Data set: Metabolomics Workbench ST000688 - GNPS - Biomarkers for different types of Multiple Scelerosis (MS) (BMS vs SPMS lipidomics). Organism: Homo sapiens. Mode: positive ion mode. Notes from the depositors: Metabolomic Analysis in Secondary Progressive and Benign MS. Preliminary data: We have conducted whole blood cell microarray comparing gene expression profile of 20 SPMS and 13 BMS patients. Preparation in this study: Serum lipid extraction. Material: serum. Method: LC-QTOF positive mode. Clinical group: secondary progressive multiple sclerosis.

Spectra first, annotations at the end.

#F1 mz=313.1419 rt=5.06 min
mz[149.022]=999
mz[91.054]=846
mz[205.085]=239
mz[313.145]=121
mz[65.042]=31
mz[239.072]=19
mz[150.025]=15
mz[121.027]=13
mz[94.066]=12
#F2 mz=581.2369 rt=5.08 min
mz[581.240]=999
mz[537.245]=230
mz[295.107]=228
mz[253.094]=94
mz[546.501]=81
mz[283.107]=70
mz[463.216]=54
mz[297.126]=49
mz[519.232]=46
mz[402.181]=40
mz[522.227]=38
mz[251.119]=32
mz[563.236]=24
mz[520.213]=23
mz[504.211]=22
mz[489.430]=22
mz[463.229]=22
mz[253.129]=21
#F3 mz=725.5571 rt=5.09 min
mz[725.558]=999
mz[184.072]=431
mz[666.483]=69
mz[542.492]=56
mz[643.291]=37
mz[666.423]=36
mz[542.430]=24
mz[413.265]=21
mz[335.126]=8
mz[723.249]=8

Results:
F1 (313.1419): Benzyl butyl phthalate, CCCCOC(=O)c1ccccc1C(=O)OCc1ccccc1 or a close isomer (C19H20O4, [M+H]+).
Structure candidates for C19H20O4 [M+H]+, most likely first: Benzyl butyl phthalate, CCCCOC(=O)c1ccccc1C(=O)OCc1ccccc1, p=0.42; not listed, p=0.58
Annotated peaks: m/z 91.054 C7H7+; m/z 149.022 C8H5O3+; m/z 205.085 C12H13O3+; m/z 313.145 C19H21O4+ (precursor)
F2 (581.2369): No confident match or formula.
F3 (725.5571): [M+H]+ of SM 36:4;O2, C41H77N2O6P.
Annotated peaks: m/z 184.072 C5H15NO4P+; m/z 542.430 C31H61NO4P+; m/z 542.492 C36H64NO2+; m/z 666.483 C38H69NO6P+ (loss of C3H9N); m/z 725.558 C41H78N2O6P+ (precursor)
